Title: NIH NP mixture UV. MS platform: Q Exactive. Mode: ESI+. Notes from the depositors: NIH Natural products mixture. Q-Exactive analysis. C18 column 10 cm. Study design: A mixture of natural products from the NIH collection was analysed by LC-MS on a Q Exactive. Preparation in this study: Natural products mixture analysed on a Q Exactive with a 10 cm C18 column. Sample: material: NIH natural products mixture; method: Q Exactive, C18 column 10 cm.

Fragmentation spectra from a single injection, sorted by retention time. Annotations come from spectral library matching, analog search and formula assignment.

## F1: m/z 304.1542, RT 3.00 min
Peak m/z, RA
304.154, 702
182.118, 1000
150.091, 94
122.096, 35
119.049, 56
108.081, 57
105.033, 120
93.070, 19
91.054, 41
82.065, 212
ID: Cocaine, C17H21NO4, [M+H]+, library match (level 2). SMILES COC(=O)C1C(OC(=O)c2ccccc2)CC2CCC1N2C. Class: Benzenoids > Benzene and substituted derivatives.
Annotated peaks: 82.065 = C5H8N+; 91.054 = C7H7+; 93.070 = C7H9+; 105.033 = C7H5O+ benzoyl; 108.081 = C7H10N+; 119.049 = C8H7O+; 122.096 = C8H12N+; 150.091 = C9H12NO+; 182.118 = C10H16NO2+ (piece *C1CC2CCC(C1C(=O)OC)N2C); 304.154 = precursor

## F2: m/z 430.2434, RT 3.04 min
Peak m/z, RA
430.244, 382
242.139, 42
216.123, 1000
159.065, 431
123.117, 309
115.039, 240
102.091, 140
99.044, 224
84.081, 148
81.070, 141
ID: Ion formula C21H36NO8+; adduct and structure open. Likely class: Carboxylic acids and derivatives.
Annotated peaks: 81.070 = C6H9+; 84.081 = C5H10N+; 99.044 = C5H7O2+; 102.091 = C5H12NO+; 115.039 = C5H7O3+; 123.117 = C9H15+; 159.065 = C7H11O4+; 216.123 = C10H18NO4+; 242.139 = C12H20NO4+; 430.244 = precursor

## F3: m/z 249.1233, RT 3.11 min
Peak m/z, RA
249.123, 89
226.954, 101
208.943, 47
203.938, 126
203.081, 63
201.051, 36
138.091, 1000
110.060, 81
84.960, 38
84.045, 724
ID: Likely formula C13H16N2O3 ([M+H]+, ion C13H17N2O3+).
Annotated peaks: 84.045 = C4H6NO+; 110.060 = C6H8NO+; 138.091 = C8H12NO+; 203.081 = C11H11N2O2+ (loss of C2H6O); 249.123 = precursor
Ranked candidates for C13H16N2O3 [M+H]+: N-(2-ethoxyphenyl)-5-oxopyrrolidine-2-carboxamide, CCOc1ccccc1NC(=O)C1CCC(=O)N1: 0.42; N-(4-ethoxyphenyl)-5-oxopyrrolidine-2-carboxamide, CCOc1ccc(NC(=O)C2CCC(=O)N2)cc1: 0.20; N-[2-(4-hydroxyphenyl)ethyl]-5-oxopyrrolidine-2-carboxamide, O=C1CCC(C(=O)NCCc2ccc(O)cc2)N1: 0.04; other: 0.34
